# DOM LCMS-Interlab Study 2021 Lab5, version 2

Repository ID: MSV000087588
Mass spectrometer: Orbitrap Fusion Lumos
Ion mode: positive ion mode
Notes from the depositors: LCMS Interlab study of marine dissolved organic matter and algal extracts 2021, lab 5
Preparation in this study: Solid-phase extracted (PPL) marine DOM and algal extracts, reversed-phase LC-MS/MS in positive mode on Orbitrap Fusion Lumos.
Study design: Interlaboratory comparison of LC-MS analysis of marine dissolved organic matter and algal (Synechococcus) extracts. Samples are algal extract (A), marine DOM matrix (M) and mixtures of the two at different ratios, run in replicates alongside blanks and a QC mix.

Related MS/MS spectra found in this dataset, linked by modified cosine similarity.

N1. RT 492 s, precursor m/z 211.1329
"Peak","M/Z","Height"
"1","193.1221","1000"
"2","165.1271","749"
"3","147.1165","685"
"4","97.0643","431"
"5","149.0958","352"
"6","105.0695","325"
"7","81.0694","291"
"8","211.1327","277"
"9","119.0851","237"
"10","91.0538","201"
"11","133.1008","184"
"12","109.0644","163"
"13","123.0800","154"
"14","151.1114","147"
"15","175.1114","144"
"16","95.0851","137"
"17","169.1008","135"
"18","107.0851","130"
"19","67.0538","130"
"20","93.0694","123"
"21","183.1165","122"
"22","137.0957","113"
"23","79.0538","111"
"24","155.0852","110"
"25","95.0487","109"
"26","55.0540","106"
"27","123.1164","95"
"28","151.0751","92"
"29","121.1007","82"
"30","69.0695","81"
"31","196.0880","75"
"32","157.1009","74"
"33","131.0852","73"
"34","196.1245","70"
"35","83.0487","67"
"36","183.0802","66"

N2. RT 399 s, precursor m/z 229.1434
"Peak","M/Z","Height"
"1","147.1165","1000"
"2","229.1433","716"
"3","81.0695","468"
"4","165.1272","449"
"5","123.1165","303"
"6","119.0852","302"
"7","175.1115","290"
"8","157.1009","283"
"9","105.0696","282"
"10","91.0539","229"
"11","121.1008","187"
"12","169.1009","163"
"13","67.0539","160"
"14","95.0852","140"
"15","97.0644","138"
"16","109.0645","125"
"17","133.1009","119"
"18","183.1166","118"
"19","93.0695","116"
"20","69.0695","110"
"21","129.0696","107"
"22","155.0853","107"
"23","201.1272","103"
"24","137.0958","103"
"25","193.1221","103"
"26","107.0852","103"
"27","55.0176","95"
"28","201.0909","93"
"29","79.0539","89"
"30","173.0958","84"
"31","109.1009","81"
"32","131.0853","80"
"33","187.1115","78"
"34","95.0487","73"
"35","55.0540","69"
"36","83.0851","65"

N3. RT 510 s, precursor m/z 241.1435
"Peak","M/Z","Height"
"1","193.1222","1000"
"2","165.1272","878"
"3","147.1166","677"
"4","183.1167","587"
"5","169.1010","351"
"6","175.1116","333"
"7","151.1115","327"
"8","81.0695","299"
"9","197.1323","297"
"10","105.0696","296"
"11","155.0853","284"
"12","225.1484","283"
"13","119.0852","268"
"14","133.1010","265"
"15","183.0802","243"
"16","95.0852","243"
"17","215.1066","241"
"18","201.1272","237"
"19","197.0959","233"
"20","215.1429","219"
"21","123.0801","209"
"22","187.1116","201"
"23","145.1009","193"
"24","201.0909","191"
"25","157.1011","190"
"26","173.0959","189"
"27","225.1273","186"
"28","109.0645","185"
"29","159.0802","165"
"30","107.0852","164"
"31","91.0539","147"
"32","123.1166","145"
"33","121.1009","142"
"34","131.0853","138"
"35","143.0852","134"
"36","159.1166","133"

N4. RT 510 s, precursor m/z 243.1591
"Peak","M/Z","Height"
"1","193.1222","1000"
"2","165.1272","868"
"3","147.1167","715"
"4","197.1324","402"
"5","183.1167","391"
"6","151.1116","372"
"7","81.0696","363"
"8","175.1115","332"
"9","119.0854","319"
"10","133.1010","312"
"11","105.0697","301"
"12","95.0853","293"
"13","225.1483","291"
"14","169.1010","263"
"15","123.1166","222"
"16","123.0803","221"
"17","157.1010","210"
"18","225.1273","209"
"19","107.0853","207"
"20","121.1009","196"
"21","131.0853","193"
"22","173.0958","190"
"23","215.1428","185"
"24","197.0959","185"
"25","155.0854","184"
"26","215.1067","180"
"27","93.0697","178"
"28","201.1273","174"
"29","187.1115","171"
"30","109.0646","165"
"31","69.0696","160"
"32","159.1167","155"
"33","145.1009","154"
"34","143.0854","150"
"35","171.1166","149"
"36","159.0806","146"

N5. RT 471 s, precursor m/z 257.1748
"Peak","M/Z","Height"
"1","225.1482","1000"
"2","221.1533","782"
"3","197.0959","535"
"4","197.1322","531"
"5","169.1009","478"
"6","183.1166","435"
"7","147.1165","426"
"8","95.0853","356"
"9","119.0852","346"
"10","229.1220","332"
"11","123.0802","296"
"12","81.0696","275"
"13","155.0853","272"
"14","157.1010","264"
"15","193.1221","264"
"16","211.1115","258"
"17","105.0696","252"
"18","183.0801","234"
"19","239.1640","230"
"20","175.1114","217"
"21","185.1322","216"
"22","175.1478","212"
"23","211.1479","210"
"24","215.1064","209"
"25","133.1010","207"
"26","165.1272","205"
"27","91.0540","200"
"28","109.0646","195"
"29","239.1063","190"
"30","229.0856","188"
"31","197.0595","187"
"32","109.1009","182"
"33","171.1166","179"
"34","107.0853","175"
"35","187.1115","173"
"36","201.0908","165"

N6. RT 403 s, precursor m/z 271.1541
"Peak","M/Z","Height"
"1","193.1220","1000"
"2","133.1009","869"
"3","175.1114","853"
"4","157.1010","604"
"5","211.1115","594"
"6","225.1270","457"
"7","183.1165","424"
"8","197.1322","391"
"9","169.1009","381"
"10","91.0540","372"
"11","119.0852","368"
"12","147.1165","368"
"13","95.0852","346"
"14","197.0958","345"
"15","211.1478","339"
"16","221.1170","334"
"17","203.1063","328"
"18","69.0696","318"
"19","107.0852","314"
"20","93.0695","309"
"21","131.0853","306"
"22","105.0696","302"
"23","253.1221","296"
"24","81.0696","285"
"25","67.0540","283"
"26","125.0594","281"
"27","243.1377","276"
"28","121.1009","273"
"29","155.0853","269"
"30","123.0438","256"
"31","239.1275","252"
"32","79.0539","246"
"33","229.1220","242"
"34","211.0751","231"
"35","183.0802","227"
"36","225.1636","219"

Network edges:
N2 to N4: +14.0157, +CH2
N1 to N2: +18.0106, +H2O
N2 to N3: +12.0000, +C
N4 to N5: +14.0157, +CH2
N4 to N6: +27.9950, +CO

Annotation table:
N2: Tentative: FA 12:2;O2 (C12H20O4, [M+H]+). (fatty acid)
N4: Ion C13H23O4+, likely [M+H]+ of C13H22O4; structure open.
N1: Level 3: related to the [M+H]+ ion of Methyl jasmonate, CCC=CCC1C(=O)CCC1CC(=O)OC, with -CH2 (-14.0157 Da). That gives C12H18O3 ([M+H]+). The link is tentative.
N3: Propagated from N2 (+C): C13H20O4 as [M+H]+.
N5: The ion is C14H25O4+.
N6: Ion C14H23O5+, likely [M+H]+ of C14H22O5; structure open.
